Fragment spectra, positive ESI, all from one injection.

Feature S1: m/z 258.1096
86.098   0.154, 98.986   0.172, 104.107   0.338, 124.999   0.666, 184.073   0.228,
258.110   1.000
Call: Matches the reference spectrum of Glycero-3-phosphocholine. Formula C8H20NO6P, ion [M+H]+, structure OCC(O)COP(=O)([O-])OCC[N+](C)(C)C. Ambiguous: LPE O-3:0 (CCCOCC(O)COP(=O)(O)OCCN) fits too. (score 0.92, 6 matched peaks). Observed at 1.8 min.
Fragment ions: m/z 86.098 C5H12N+; m/z 98.986 H4O4P+; m/z 104.107 C5H14NO+; m/z 124.999 C2H6O4P+; m/z 184.073 C5H15NO4P+ (loss of C3H6O2); m/z 258.110 C8H21NO6P+ (precursor)

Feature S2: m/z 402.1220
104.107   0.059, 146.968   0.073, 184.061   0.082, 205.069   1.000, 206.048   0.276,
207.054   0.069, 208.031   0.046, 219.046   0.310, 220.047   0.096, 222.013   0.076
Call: No annotation. Observed at 1.8 min.

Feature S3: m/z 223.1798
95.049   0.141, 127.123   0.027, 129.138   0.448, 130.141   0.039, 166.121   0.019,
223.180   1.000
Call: C13H23N2O+; most likely C13H22N2O as [M+H]+. No structure assigned. Confidence 0.98. Observed at 6.9 min.
Chance of each structure for C13H22N2O [M+H]+: Nigragillin, CC=CC=CC(=O)N1CC(C)N(C)CC1C, p=0.34; other, p=0.66
Fragment ions: m/z 95.049 C6H7O+; m/z 127.123 C7H15N2+ (loss of C6H8O); m/z 129.138 C7H17N2+ (loss of C6H6O); m/z 166.121 C10H16NO+ (loss of C3H7N); m/z 223.180 C13H23N2O+ (precursor)

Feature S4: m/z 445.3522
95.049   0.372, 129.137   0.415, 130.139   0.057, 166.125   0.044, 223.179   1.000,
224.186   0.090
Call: The ion is C26H45N4O2+. Confidence 0.98. Observed at 6.9 min.
Fragment ions: m/z 95.049 C6H7O+; m/z 129.137 C7H17N2+; m/z 166.125 C10H16NO+; m/z 223.179 C13H23N2O+

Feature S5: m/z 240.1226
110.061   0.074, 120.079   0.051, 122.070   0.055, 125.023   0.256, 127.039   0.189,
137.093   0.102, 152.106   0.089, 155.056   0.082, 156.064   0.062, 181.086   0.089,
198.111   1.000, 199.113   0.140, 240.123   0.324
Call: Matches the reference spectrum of N-[1-(4-methoxy-6-oxopyran-2-yl)-2-methylpropyl]acetamide. Formula C12H17NO4, ion [M+H]+, structure COc1cc(C(NC(C)=O)C(C)C)oc(=O)c1. Stereochemistry is not determined. Class: Pyrans. Observed at 12.3 min.
Fragment ions: m/z 110.061 C6H8NO+; m/z 125.023 C6H5O3+; m/z 127.039 C6H7O3+; m/z 152.106 C9H14NO+ (loss of C3H4O3); m/z 181.086 C10H13O3+ (loss of C2H5NO); m/z 198.111 C10H16NO3+ (loss of C2H2O); m/z 240.123 C12H18NO4+ (precursor)

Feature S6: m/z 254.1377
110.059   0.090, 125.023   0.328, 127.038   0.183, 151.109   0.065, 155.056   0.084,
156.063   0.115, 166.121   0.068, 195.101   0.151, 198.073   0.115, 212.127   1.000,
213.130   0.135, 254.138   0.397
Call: Neutral formula C13H19NO4 ([M+H]+); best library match N-[1-(4-methoxy-6-oxopyran-2-yl)-2-methylbutyl]acetamide, SMILES CCC(C)C(NC(C)=O)c1cc(OC)cc(=O)o1. Belongs to Organoheterocyclic compounds / Pyrans. Observed at 14.6 min.
Fragment ions: m/z 110.059 C6H8NO+; m/z 125.023 C6H5O3+; m/z 127.038 C6H7O3+; m/z 195.101 C11H15O3+ (loss of C2H5NO); m/z 212.127 C11H18NO3+ (loss of C2H2O); m/z 254.138 C13H20NO4+ (precursor)

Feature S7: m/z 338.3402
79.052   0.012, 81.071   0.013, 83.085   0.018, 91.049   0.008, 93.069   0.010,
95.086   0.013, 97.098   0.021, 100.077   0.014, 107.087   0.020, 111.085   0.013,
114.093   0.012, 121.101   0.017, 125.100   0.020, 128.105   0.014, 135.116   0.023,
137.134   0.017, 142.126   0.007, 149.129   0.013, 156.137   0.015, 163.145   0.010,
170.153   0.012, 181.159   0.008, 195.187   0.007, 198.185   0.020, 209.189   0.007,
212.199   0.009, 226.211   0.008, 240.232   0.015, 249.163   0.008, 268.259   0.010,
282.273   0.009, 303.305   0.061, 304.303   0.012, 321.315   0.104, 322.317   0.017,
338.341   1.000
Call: C22H44NO+; most likely C22H43NO as [M+H]+. No structure assigned. Likely class: Fatty Acyls. Confidence 0.96. Observed at 17.8 min.
Fragment ions: m/z 81.071 C6H9+; m/z 83.085 C6H11+; m/z 93.069 C7H9+; m/z 95.086 C7H11+; m/z 100.077 C5H10NO+; m/z 107.087 C8H11+; m/z 114.093 C6H12NO+; m/z 121.101 C9H13+; m/z 135.116 C10H15+; m/z 137.134 C10H17+; m/z 156.137 C9H18NO+; m/z 170.153 C10H20NO+; m/z 181.159 C12H21O+; m/z 198.185 C12H24NO+; m/z 209.189 C14H25O+; m/z 212.199 C13H26NO+; m/z 240.232 C15H30NO+ (loss of C7H14); m/z 303.305 C22H39+ (loss of H2O + NH3); m/z 304.303 C21H38N+ (loss of CH6O); m/z 321.315 C22H41O+ (loss of NH3); m/z 338.341 C22H44NO+ (precursor)

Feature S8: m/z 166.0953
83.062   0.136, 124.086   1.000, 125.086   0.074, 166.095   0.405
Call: C8H12N3O+; most likely C8H11N3O as [M+H]+. No structure assigned. Confidence 0.99. Observed at 21.4 min.
Fragment ions: m/z 83.062 C4H7N2+ (loss of C4H5NO); m/z 124.086 C6H10N3+ (loss of C2H2O)

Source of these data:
The study covers: Eurotium cristatum, Cladosporium tenuissimum, Penicillium sp., Penicillium oxalicum
Medium: potato dextrose agar
Treatment: EGCG bioconversion by fungus
Title: 15 fungal isolates bioconversion EGCG
Accession: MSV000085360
